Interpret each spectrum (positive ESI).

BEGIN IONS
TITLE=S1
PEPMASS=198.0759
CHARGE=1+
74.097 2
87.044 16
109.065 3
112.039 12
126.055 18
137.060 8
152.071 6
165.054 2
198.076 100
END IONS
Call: C9H12NO4+; most likely C9H11NO4 as [M+H]+. No structure assigned. Estimated probability 0.83. Observed at 0.4 min.
Structure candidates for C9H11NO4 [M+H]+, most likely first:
- 4-(3-hydroxy-2-oxo-1-pyridinyl)butanoic acid, O=C(O)CCCn1cccc(O)c1=O (0.05)
- Endostemonine B, CC(CC(=O)O)OC(=O)c1ccc[nH]1 (0.05)
- not listed (0.90)
Peak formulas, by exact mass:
- 87.044 = C4H7O2+ (C5H5NO2 lost)
- 109.065 = C7H9O+ (C2H3NO3 lost)
- 112.039 = C5H6NO2+ (C4H6O2 lost)
- 126.055 = C6H8NO2+ (C3H4O2 lost)
- 137.060 = C8H9O2+ (CH3NO2 lost)
- 152.071 = C8H10NO2+ (CH2O2 lost)
- 198.076 = C9H12NO4+ precursor

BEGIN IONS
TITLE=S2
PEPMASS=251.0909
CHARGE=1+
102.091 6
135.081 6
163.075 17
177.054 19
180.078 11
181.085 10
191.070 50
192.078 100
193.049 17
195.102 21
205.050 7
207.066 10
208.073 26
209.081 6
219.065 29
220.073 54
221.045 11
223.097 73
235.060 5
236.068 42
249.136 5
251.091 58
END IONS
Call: Ion formula C13H15O5+; adduct and structure open. Estimated probability 1.00. Observed at 2.2 min.
Peak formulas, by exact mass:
- 163.075 = C10H11O2+ (C3H4O3 lost)
- 177.054 = C10H9O3+ (C3H6O2 lost)
- 180.078 = C10H12O3+•
- 181.085 = C10H13O3+ (C3H2O2 lost)
- 191.070 = C11H11O3+ (C2H4O2 lost)
- 192.078 = C11H12O3+•
- 193.049 = C10H9O4+ (C3H6O lost)
- 195.102 = C11H15O3+ (C2O2 lost)
- 207.066 = C11H11O4+ (C2H4O lost)
- 208.073 = C11H12O4+•
- 209.081 = C11H13O4+ (C2H2O lost)
- 219.065 = C12H11O4+ (CH4O lost)
- 220.073 = C12H12O4+•
- 221.045 = C11H9O5+ (C2H6 lost)
- 223.097 = C12H15O4+ (CO lost)
- 235.060 = C12H11O5+ (CH4 lost)
- 236.068 = C12H12O5+•
- 251.091 = C13H15O5+ precursor

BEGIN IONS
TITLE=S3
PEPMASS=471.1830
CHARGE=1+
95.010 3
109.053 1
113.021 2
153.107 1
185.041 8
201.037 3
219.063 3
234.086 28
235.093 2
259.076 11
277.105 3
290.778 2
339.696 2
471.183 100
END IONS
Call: C20H32NaO11+; most likely C20H32O11 as [M+Na]+. No structure assigned. Class: Benzene and substituted derivatives. Estimated probability 0.96. Observed at 2.5 min.
Structure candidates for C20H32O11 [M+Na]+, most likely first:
- COc1cc(CCCO)cc(OC)c1OC(CO)COC1OC(CO)C(O)C(O)C1O (in silico) (0.19)
- COc1cc(OC(CO)COC2OC(CO)C(O)C(O)C2O)c(OC)cc1CCCO (0.13)
- not listed (0.68)
Peak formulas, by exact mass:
- 95.010 = C3H4NaO2+
- 113.021 = C3H6NaO3+
- 185.041 = C6H10NaO5+
- 201.037 = C6H10NaO6+
- 219.063 = C10H12NaO4+
- 234.086 = C11H15NaO4+•
- 235.093 = C11H16NaO4+
- 277.105 = C13H18NaO5+ (C7H14O6 lost)
- 471.183 = C20H32NaO11+ precursor

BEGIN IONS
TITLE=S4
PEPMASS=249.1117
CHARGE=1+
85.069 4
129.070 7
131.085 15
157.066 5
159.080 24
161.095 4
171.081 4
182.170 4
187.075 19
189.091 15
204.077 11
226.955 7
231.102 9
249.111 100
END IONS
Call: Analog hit: 1-[3-hydroxy-2-(2-hydroxypropan-2-yl)-2,3-dihydro-1-benzofuran-5-yl]ethanone | CC(=O)c1ccc2c(c1)C(O)C(C(C)(C)O)O2 | [M+H-H2O]+ | delta +30.0106 | +CH2O. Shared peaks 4, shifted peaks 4. That gives C14H17O4+. The link is tentative. Observed at 2.5 min.
Peak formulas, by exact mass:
- 129.070 = C10H9+ (C4H8O4 lost)
- 131.085 = C10H11+ (C4H6O4 lost)
- 159.080 = C11H11O+ (C3H6O3 lost)
- 161.095 = C11H13O+ (C3H4O3 lost)
- 171.081 = C12H11O+ (C2H6O3 lost)
- 187.075 = C12H11O2+ (C2H6O2 lost)
- 189.091 = C12H13O2+ (C2H4O2 lost)
- 204.077 = C12H12O3+•
- 231.102 = C14H15O3+ (H2O lost)
- 249.111 = C14H17O4+ precursor

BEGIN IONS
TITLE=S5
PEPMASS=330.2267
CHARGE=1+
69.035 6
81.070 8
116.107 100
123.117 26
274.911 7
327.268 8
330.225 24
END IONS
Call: C17H32NO5+; most likely C17H31NO5 as [M+H]+. No structure assigned. Class: Fatty Acyls. Estimated probability 0.94. Observed at 2.6 min.
Structure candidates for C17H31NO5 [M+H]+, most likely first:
- COCCN1C(C)(C)CC(OC(=O)CCCC(=O)O)CC1(C)C (in silico) (0.09)
- COCCN1C(C)(C)CC(OC(=O)CCC(=O)OC)CC1(C)C (in silico) (0.06)
- not listed (0.85)
Peak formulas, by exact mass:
- 81.070 = C6H9+
- 116.107 = C6H14NO+
- 123.117 = C9H15+
- 330.225 = C17H32NO5+ precursor

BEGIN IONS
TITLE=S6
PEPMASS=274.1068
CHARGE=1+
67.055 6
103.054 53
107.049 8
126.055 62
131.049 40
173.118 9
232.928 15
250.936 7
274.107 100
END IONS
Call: Ion formula C15H16NO4+; adduct and structure open. Estimated probability 1.00. Observed at 2.8 min.
Structure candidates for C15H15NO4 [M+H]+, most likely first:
- Cc1cc(O)cc(=O)n1C(Cc1ccccc1)C(=O)O (0.18)
- Cc1c(O)c(=O)ccn1C(Cc1ccccc1)C(=O)O (0.16)
- not listed (0.66)
Peak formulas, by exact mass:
- 67.055 = C5H7+
- 103.054 = C8H7+ (C7H9NO4 lost)
- 107.049 = C7H7O+ (C8H9NO3 lost)
- 126.055 = C6H8NO2+ (C9H8O2 lost)
- 131.049 = C9H7O+ (C6H9NO3 lost)
- 274.107 = C15H16NO4+ precursor

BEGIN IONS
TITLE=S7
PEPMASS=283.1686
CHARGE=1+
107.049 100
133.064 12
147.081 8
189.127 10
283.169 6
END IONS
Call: Ion formula C19H23O2+; adduct and structure open. Estimated probability 1.00. Observed at 4.6 min.
Structure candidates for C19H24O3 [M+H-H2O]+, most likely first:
- Centrolobol, Oc1ccc(CCCCC(O)CCc2ccc(O)cc2)cc1 (0.10)
- not listed (0.90)
Peak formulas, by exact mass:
- 107.049 = C7H7O+ (C12H16O lost)
- 133.064 = C9H9O+ (C10H14O lost)
- 147.081 = C10H11O+ (C9H12O lost)
- 189.127 = C13H17O+ (C6H6O lost)
- 283.169 = C19H23O2+ precursor

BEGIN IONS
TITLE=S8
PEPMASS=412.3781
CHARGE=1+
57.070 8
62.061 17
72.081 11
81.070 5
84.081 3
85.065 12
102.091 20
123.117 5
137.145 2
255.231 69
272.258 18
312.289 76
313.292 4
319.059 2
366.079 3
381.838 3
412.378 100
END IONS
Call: C25H50NO3+; most likely C25H49NO3 as [M+H]+. No structure assigned. Class: Fatty Acyls. Estimated probability 0.88. Observed at 6.4 min.
Structure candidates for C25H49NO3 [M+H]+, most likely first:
- CCCCCCCCCCCCCC(=O)OCCN1C(C)(C)CC(O)CC1(C)C (in silico) (0.18)
- not listed (0.82)
Peak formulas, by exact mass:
- 57.070 = C4H9+
- 62.061 = C2H8NO+
- 72.081 = C4H10N+
- 81.070 = C6H9+
- 85.065 = C5H9O+
- 102.091 = C5H12NO+
- 123.117 = C9H15+
- 255.231 = C16H31O2+ (C9H19NO lost)
- 272.258 = C16H34NO2+ (C9H16O lost)
- 312.289 = C19H38NO2+ (C6H12O lost)
- 412.378 = C25H50NO3+ precursor

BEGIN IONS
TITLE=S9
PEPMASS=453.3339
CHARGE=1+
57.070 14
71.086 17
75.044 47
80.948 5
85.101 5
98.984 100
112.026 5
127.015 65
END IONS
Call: Ion formula C23H50O6P+; adduct and structure open. Class: Glycerophospholipids. Estimated probability 0.95. Observed at 6.7 min.
Peak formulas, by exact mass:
- 57.070 = C4H9+
- 71.086 = C5H11+
- 75.044 = C3H7O2+
- 85.101 = C6H13+
- 98.984 = H4O4P+
- 127.015 = C2H8O4P+

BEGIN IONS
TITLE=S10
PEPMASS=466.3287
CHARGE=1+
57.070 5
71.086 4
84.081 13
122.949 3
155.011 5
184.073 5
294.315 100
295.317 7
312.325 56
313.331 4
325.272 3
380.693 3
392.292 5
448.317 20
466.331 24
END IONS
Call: C23H49NO6P+; most likely C23H48NO6P as [M+H]+. No structure assigned. Class: Glycerophospholipids. Estimated probability 0.95. Observed at 7.0 min.
Peak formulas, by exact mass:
- 57.070 = C4H9+
- 71.086 = C5H11+
- 84.081 = C5H10N+
- 155.011 = C3H8O5P+
- 184.073 = C5H15NO4P+
- 294.315 = C20H40N+ (C3H9O6P lost)
- 312.325 = C20H42NO+ (C3H7O5P lost)
- 392.292 = C20H43NO4P+ (C3H6O2 lost)
- 466.331 = C23H49NO6P+ precursor

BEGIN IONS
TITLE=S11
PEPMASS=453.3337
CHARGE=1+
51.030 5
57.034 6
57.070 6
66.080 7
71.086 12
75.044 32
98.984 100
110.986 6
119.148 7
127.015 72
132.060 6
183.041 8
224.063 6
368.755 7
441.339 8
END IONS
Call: C23H50O6P+; most likely C23H49O6P as [M+H]+. No structure assigned. Estimated probability 0.93. Observed at 7.2 min.
Structure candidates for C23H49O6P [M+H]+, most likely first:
- CCCCCCCCCCCCCCCCCCOCC(O)COP(=O)(O)OCC (in silico) (0.14)
- 2,3-dihydroxypropyl icosyl hydrogen phosphate, CCCCCCCCCCCCCCCCCCCCOP(=O)(O)OCC(O)CO (0.04)
- not listed (0.82)
Peak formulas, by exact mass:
- 57.034 = C3H5O+
- 57.070 = C4H9+
- 71.086 = C5H11+
- 75.044 = C3H7O2+
- 98.984 = H4O4P+
- 127.015 = C2H8O4P+

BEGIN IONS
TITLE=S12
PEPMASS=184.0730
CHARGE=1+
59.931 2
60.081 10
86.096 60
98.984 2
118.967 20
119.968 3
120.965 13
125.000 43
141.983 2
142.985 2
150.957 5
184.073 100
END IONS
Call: Ion formula C5H15NO4P+; adduct and structure open. Class: Organonitrogen compounds. Estimated probability 1.00. Observed at 7.9 min.
Peak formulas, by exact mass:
- 60.081 = C3H10N+ (C2H5O4P lost)
- 86.096 = C5H12N+ (H3PO4 lost)
- 125.000 = C2H6O4P+ (C3H9N lost)
- 184.073 = C5H15NO4P+ precursor

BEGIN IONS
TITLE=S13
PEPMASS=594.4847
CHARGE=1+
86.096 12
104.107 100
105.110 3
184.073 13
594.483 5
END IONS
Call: Ion formula C32H69NO6P+; adduct and structure open. Class: Glycerophospholipids. Estimated probability 1.00. Observed at 8.0 min.
Peak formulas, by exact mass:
- 86.096 = C5H12N+
- 104.107 = C5H14NO+
- 184.073 = C5H15NO4P+
- 594.483 = C32H69NO6P+ precursor

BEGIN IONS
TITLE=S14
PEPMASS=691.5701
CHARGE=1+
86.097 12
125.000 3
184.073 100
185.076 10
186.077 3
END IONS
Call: C38H80N2O6P+; most likely C38H79N2O6P as [M+H]+. No structure assigned. Class: Sphingolipids. Estimated probability 0.93. Observed at 8.0 min.
Peak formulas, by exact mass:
- 86.097 = C5H12N+
- 184.073 = C5H15NO4P+

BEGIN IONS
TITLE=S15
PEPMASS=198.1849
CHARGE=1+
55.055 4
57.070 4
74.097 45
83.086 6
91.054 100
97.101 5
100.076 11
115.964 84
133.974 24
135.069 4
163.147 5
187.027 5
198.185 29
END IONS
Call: Ion formula C12H24NO+; adduct and structure open. Estimated probability 0.99. Observed at 8.2 min.
Peak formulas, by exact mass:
- 57.070 = C4H9+ (C8H15NO lost)
- 74.097 = C4H12N+ (C8H12O lost)
- 83.086 = C6H11+ (C6H13NO lost)
- 91.054 = C7H7+ (C5H17NO lost)
- 97.101 = C7H13+ (C5H11NO lost)
- 100.076 = C5H10NO+ (C7H14 lost)
- 198.185 = C12H24NO+ precursor

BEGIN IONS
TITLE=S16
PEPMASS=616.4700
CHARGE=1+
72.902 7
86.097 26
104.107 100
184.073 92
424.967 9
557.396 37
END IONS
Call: Ion formula C32H68NNaO6P+; adduct and structure open. Class: Glycerophospholipids. Estimated probability 0.98. Observed at 8.2 min.
Peak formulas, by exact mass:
- 86.097 = C5H12N+
- 104.107 = C5H14NO+
- 557.396 = C29H59NaO6P+ (C3H9N lost)

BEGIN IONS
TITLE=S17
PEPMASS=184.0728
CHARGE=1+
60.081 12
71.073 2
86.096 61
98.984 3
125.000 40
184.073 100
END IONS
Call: Ion formula C5H15NO4P+; adduct and structure open. Estimated probability 1.00. Observed at 8.4 min.
Peak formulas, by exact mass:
- 60.081 = C3H10N+ (C2H5O4P lost)
- 86.096 = C5H12N+ (H3PO4 lost)
- 98.984 = H4O4P+ (C5H11N lost)
- 125.000 = C2H6O4P+ (C3H9N lost)
- 184.073 = C5H15NO4P+ precursor

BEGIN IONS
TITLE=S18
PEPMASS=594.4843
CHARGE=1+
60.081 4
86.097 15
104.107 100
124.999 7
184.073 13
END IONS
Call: Ion formula C32H69NO6P+; adduct and structure open. Class: Glycerophospholipids. Estimated probability 1.00. Observed at 8.5 min.
Peak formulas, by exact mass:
- 86.097 = C5H12N+
- 104.107 = C5H14NO+
- 124.999 = C2H6O4P+
- 184.073 = C5H15NO4P+

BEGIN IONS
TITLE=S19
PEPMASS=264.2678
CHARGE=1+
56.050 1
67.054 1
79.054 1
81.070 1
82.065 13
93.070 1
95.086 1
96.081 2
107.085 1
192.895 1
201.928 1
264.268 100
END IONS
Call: Ion formula C18H34N+; adduct and structure open. Estimated probability 0.96. Observed at 8.7 min.
Peak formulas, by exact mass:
- 56.050 = C3H6N+
- 67.054 = C5H7+ (C13H27N lost)
- 79.054 = C6H7+ (C12H27N lost)
- 81.070 = C6H9+ (C12H25N lost)
- 82.065 = C5H8N+ (C13H26 lost)
- 93.070 = C7H9+ (C11H25N lost)
- 95.086 = C7H11+ (C11H23N lost)
- 96.081 = C6H10N+ (C12H24 lost)
- 107.085 = C8H11+ (C10H23N lost)
- 264.268 = C18H34N+ precursor

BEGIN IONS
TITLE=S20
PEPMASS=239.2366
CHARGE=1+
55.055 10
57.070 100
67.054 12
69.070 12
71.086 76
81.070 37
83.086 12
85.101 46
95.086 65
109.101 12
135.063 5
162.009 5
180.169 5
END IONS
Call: Ion formula C16H31O+; adduct and structure open. Class: Fatty Acyls. Estimated probability 1.00. Observed at 9.0 min.
Peak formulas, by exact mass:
- 55.055 = C4H7+ (C12H24O lost)
- 57.070 = C4H9+ (C12H22O lost)
- 67.054 = C5H7+ (C11H24O lost)
- 69.070 = C5H9+ (C11H22O lost)
- 71.086 = C5H11+ (C11H20O lost)
- 81.070 = C6H9+ (C10H22O lost)
- 83.086 = C6H11+ (C10H20O lost)
- 85.101 = C6H13+ (C10H18O lost)
- 95.086 = C7H11+ (C9H20O lost)
- 109.101 = C8H13+ (C8H18O lost)

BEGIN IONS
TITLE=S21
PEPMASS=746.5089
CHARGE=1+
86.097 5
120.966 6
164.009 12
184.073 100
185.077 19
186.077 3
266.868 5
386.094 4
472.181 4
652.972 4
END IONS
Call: Level 4: C43H73NO7P+. Observed at 9.4 min.
Peak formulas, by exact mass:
- 86.097 = C5H12N+
- 184.073 = C5H15NO4P+

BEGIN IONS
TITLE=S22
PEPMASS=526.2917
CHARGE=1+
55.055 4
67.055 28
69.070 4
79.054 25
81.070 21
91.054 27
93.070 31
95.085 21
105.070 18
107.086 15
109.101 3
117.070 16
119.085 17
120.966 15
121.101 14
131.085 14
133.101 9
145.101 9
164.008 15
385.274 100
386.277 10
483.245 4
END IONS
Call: Lipid: LPE 22:6 (C27H44NO7P, [M+H]+). Observed at 11.8 min.
Peak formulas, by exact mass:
- 55.055 = C4H7+
- 67.055 = C5H7+
- 69.070 = C5H9+
- 79.054 = C6H7+
- 81.070 = C6H9+
- 91.054 = C7H7+
- 93.070 = C7H9+
- 95.085 = C7H11+
- 105.070 = C8H9+
- 107.086 = C8H11+
- 117.070 = C9H9+
- 119.085 = C9H11+
- 121.101 = C9H13+
- 131.085 = C10H11+
- 133.101 = C10H13+
- 145.101 = C11H13+
- 385.274 = C25H37O3+ (C2H8NO4P lost)

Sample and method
Organism or sample type: Homo sapiens
Instrument: Q Exactive
Study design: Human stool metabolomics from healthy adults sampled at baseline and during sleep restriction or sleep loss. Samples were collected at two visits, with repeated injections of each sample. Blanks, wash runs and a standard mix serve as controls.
Sample: material: stool; extract: ethanol-water (9:1); treatment: sleep restriction/sleep loss; method: C18 reverse phase, positive mode, Q Exactive; time: visit 1
Study: ONR Primary - Stool
MassIVE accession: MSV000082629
